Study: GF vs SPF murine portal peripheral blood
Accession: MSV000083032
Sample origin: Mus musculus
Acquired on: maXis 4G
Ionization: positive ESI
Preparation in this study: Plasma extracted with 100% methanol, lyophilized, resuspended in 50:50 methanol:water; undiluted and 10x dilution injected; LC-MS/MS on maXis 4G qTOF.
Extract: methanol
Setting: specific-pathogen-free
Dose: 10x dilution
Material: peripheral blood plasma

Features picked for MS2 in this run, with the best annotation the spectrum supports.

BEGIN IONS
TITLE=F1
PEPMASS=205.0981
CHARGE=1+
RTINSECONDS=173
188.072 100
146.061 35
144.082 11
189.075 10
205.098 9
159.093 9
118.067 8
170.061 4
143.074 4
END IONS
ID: Level 2: Tryptophan | C11H12N2O2 | [M+H]+ | C(c1c[nH]c2ccccc12)C(N)C(=O)O Ambiguous: O=C(O)CNCc1c[nH]c2ccccc12 fits too.
Peaks: m/z 205.098 C11H13N2O2+ (precursor) | m/z 188.072 C11H10NO2+ | m/z 170.061 C11H8NO+ | m/z 159.093 C10H11N2+ | m/z 146.061 C9H8NO+ | m/z 144.082 C10H10N+ | m/z 118.067 C8H8N+

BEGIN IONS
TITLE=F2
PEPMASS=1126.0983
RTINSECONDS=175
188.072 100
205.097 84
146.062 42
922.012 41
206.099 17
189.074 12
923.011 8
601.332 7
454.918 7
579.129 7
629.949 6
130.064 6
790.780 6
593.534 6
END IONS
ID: Not annotated.

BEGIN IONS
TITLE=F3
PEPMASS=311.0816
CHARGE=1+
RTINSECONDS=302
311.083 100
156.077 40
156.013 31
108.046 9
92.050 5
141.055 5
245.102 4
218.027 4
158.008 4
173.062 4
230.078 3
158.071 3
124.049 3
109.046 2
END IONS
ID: [M+H]+ of C12H14N4O4S. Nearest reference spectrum Sulfadimethoxine, c1(OC)cc(NS(=O)(=O)c2ccc(N)cc2)nc(OC)n1; the fit is partial, so an isomer is as likely. The spectrum does not separate it from Sulfadoxine (COc1ncnc(NS(=O)(=O)c2ccc(N)cc2)c1OC).
Peaks: m/z 311.083 C12H15N4O4S+ (precursor) | m/z 156.077 C6H10N3O2+ | m/z 156.013 C6H6NO2S+ | m/z 92.050 C6H6N+

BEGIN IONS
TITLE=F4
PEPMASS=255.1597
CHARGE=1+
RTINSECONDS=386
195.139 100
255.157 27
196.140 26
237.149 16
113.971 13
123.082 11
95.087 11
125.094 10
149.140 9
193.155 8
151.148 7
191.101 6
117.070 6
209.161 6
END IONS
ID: Composition C14H23O4+; not identified further.
Peaks: m/z 237.149 C14H21O3+ | m/z 195.139 C12H19O2+ | m/z 117.070 C9H9+

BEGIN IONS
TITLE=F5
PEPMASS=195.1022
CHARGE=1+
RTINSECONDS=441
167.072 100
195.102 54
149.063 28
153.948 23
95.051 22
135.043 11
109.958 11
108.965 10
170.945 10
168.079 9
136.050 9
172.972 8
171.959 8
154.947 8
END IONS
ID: C11H15O3+; most likely C11H14O3 as [M+H]+. No structure assigned.
Peaks: m/z 195.102 C11H15O3+ (precursor) | m/z 167.072 C9H11O3+ | m/z 95.051 C6H7O+
Possible structures for C11H14O3 [M+H]+ (probability): 0.21 Butyl paraben, CCCCOC(=O)c1ccc(O)cc1 | 0.13 Ethyl 4-ethoxybenzoate, CCOC(=O)c1ccc(OCC)cc1 | 0.66 not listed

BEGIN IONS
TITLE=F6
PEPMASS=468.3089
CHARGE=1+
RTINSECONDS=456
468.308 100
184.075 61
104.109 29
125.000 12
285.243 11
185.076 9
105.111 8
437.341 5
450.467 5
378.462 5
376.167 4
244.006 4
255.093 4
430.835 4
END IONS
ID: Fragments are those of a lysophosphatidylcholine. Mass fits LPC 14:0, C22H46NO7P, as [M+H]+.
Peaks: m/z 468.308 C22H47NO7P+ (precursor) | m/z 285.243 C17H33O3+ | m/z 184.075 C5H15NO4P+ | m/z 125.000 C2H6O4P+

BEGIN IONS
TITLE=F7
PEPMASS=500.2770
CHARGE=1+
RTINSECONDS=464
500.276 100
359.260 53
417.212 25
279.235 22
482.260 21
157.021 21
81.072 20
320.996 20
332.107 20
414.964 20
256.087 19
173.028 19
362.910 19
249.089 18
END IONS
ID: lysophosphatidylethanolamine; LPE 20:5; C25H42NO7P; [M+H]+.
Peaks: m/z 500.276 C25H43NO7P+ (precursor) | m/z 359.260 C23H35O3+ | m/z 279.235 C18H31O2+ | m/z 256.087 C12H17O4P+•

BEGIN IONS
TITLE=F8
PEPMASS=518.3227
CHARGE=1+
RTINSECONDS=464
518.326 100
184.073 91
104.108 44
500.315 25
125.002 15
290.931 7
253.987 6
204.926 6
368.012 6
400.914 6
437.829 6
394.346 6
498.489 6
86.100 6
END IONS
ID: [M+H]+ of LPC 18:3, C26H48NO7P (rule-based lipid annotation).
Peaks: m/z 518.326 C26H49NO7P+ (precursor) | m/z 500.315 C26H47NO6P+ | m/z 184.073 C9H12O4+• | m/z 125.002 C2H6O4P+ | m/z 104.108 C5H14NO+

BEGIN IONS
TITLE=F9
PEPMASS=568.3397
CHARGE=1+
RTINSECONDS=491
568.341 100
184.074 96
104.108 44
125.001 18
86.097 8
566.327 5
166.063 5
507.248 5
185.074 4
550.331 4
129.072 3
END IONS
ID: Level 3: LPC 22:6 | C30H50NO7P | [M+H]+. Double-bond position and branching are not determined.
Peaks: m/z 568.341 C30H51NO7P+ (precursor) | m/z 184.074 C5H15NO4P+ | m/z 166.063 C5H13NO3P+ | m/z 125.001 C2H6O4P+ | m/z 104.108 C5H14NO+ | m/z 86.097 C5H12N+

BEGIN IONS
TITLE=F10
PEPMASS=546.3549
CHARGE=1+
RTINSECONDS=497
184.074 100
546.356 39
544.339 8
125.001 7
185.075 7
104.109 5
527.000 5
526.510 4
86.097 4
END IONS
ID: Level 3: LPC 20:3 | C28H52NO7P | [M+H]+.
Peaks: m/z 546.356 C28H53NO7P+ (precursor) | m/z 184.074 C5H15NO4P+ | m/z 125.001 C2H6O4P+

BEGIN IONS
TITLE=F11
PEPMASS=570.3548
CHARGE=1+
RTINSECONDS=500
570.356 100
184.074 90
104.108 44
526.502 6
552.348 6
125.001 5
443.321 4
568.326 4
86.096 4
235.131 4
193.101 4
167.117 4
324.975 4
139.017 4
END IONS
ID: [M+H]+ of LPC 22:5, C30H52NO7P (rule-based lipid annotation).
Peaks: m/z 570.356 C30H53NO7P+ (precursor) | m/z 552.348 C30H51NO6P+ | m/z 193.101 C8H18O3P+ | m/z 184.074 C5H15NO4P+ | m/z 125.001 C2H6O4P+ | m/z 104.108 C5H14NO+

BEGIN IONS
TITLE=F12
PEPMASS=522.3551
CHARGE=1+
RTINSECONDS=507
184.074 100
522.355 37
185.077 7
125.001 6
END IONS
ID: Composition C26H53NO7P+; not identified further.
Peaks: m/z 522.355 C26H53NO7P+ (precursor) | m/z 184.074 C5H15NO4P+ | m/z 125.001 C2H6O4P+

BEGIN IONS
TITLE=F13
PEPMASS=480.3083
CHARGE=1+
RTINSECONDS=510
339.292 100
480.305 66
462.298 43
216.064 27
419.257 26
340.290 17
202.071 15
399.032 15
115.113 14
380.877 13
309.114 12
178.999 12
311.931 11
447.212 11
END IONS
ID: Level 3: LPE 18:1 | C23H46NO7P | [M+H]+.
Peaks: m/z 419.257 C21H40O6P+ | m/z 339.292 C21H39O3+ | m/z 216.064 C5H15NO6P+ | m/z 115.113 C7H15O+

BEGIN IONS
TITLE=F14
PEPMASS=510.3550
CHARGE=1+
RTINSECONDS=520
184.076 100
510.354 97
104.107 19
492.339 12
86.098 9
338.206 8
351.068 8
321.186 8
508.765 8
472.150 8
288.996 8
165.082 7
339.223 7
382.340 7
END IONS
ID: LPC 17:0, C25H52NO7P, [M+H]+; lysophosphatidylcholine by its class-specific fragments. Branching and the place of the chain on the backbone are not determined.
Peaks: m/z 510.354 C25H53NO7P+ (precursor) | m/z 321.186 C15H30O5P+ | m/z 104.107 C5H14NO+

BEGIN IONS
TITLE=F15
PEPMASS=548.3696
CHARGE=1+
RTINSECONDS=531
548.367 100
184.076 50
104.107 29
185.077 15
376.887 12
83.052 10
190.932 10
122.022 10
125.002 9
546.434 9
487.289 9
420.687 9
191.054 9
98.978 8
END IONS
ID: [M+H]+ of LPC 20:2, C28H54NO7P (rule-based lipid annotation).
Peaks: m/z 184.076 C12H10NO+ | m/z 104.107 C5H14NO+

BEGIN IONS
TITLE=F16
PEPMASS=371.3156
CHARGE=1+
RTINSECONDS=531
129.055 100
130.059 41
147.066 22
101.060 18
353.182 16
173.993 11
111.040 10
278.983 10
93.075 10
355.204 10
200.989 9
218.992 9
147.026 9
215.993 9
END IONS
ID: Composition C22H43O4+; not identified further.
Peaks: m/z 147.066 C6H11O4+ | m/z 129.055 C6H9O3+ | m/z 101.060 C5H9O2+

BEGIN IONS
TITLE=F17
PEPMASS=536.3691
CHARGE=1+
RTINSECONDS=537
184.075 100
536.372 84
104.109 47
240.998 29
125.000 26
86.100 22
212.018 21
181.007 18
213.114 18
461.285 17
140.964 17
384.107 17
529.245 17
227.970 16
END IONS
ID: lysophosphatidylcholine; LPC 19:1; C27H54NO7P; [M+H]+.
Peaks: m/z 536.372 C27H55NO7P+ (precursor) | m/z 213.114 C11H17O4+ | m/z 184.075 C5H15NO4P+ | m/z 181.007 C8H6O3P+

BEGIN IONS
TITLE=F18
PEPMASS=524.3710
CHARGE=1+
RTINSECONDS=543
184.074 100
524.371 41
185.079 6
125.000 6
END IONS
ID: Composition C26H55NO7P+; not identified further.
Peaks: m/z 184.074 C5H15NO4P+ | m/z 125.000 C2H6O4P+

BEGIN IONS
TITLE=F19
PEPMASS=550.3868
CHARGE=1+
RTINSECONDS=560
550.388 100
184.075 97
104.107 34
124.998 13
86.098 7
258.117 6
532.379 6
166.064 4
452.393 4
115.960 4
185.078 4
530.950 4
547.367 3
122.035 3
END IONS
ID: LPC 20:1, C28H56NO7P, [M+H]+; lysophosphatidylcholine by its class-specific fragments. Double-bond position and branching are not determined.
Peaks: m/z 550.388 C28H57NO7P+ (precursor) | m/z 532.379 C28H55NO6P+ | m/z 184.075 C5H15NO4P+ | m/z 166.064 C5H13NO3P+ | m/z 104.107 C5H14NO+

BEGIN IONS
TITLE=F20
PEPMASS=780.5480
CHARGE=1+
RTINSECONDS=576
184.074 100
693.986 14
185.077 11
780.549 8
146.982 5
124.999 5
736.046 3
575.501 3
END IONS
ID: Composition C42H80NNaO8P+; not identified further. This ion alone may not settle the call.
Peaks: m/z 780.549 C42H80NNaO8P+ (precursor) | m/z 146.982 C2H5NaO4P+

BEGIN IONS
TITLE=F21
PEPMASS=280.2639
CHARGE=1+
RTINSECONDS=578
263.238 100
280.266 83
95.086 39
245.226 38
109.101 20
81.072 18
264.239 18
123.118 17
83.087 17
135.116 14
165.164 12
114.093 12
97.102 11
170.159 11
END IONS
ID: Composition C18H34NO+; not identified further.
Peaks: m/z 280.266 C18H34NO+ (precursor) | m/z 263.238 C18H31O+ | m/z 165.164 C12H21+ | m/z 123.118 C9H15+ | m/z 109.101 C8H13+ | m/z 97.102 C7H13+ | m/z 95.086 C7H11+ | m/z 83.087 C6H11+

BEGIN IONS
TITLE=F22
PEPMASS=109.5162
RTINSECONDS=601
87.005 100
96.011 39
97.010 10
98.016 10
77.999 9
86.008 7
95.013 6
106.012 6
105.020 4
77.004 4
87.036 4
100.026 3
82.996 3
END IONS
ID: No annotation.

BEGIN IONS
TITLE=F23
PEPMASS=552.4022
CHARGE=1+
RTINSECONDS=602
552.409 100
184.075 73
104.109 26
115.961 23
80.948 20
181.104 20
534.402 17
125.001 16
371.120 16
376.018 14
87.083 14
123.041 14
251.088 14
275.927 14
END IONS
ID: lysophosphatidylcholine; LPC 20:0; C28H58NO7P; [M+H]+.
Peaks: m/z 552.409 C28H59NO7P+ (precursor) | m/z 184.075 C5H15NO4P+ | m/z 125.001 C2H6O4P+

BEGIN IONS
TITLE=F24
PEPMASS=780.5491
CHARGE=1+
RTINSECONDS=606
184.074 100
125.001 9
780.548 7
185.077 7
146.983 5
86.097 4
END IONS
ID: Composition C42H80NNaO8P+; not identified further. This ion alone may not settle the call.
Peaks: m/z 780.548 C42H80NNaO8P+ (precursor) | m/z 146.983 C2H5NaO4P+ | m/z 86.097 C5H12N+

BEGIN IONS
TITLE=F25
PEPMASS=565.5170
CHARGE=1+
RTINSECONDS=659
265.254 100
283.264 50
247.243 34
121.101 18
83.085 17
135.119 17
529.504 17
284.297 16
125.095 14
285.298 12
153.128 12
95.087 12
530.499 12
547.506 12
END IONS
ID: Composition C36H69O4+; not identified further.
Peaks: m/z 529.504 C36H65O2+ | m/z 283.264 C18H35O2+ | m/z 265.254 C18H33O+ | m/z 247.243 C18H31+ | m/z 153.128 C10H17O+ | m/z 135.119 C10H15+ | m/z 121.101 C9H13+ | m/z 95.087 C7H11+ | m/z 83.085 C6H11+

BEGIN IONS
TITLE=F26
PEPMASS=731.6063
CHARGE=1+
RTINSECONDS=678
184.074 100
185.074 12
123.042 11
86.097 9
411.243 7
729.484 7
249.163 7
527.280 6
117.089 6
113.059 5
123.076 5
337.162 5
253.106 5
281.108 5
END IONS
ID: Composition C41H84N2O6P+; not identified further.
Peaks: m/z 184.074 C5H15NO4P+ | m/z 123.076 C3H11N2O3+ | m/z 86.097 C5H12N+

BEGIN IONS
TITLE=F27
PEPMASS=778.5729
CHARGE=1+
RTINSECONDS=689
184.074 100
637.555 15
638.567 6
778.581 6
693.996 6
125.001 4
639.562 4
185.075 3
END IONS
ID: Composition C45H81NO7P+; not identified further.
Peaks: m/z 778.581 C45H81NO7P+ (precursor) | m/z 638.567 C39H77NO3P+ | m/z 184.074 C5H15NO4P+

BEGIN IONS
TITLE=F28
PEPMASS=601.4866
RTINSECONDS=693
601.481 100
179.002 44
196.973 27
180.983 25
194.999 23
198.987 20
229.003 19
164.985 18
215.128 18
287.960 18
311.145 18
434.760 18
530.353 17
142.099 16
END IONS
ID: Unassigned.

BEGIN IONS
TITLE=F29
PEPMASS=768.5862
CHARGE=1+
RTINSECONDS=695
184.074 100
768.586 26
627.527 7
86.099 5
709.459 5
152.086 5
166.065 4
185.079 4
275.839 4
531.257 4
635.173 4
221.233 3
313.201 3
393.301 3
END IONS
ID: ether phosphatidylcholine; PC O-36:4; C44H82NO7P; [M+H]+.
Peaks: m/z 768.586 C44H83NO7P+ (precursor) | m/z 184.074 C5H15NO4P+

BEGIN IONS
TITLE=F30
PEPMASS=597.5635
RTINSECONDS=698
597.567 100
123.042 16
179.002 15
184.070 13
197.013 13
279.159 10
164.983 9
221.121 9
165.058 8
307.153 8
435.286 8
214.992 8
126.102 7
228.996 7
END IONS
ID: No annotation.

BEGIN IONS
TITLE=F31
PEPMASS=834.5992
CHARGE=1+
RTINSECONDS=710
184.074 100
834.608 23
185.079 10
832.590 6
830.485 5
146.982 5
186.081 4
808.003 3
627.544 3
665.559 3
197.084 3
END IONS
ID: Lipid PC 40:6 (C48H84NO8P, [M+H]+); chains and positions are not fixed.
Peaks: m/z 834.608 C48H85NO8P+ (precursor) | m/z 184.074 C5H15NO4P+

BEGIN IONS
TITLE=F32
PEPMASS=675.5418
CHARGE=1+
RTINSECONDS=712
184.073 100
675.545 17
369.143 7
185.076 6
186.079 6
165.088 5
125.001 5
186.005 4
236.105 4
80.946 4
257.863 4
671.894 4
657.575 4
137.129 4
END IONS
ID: sphingomyelin; SM 32:1;O2; C37H75N2O6P; [M+H]+. Only the total of carbons and double bonds is known.
Peaks: m/z 675.545 C37H76N2O6P+ (precursor) | m/z 236.105 C9H19NO4P+ | m/z 125.001 C2H6O4P+

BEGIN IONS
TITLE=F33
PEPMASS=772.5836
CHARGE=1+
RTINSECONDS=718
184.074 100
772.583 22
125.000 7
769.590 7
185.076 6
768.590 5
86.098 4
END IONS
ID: Composition C43H83NO8P+; not identified further.
Peaks: m/z 772.583 C43H83NO8P+ (precursor) | m/z 184.074 C5H15NO4P+ | m/z 125.000 C2H6O4P+
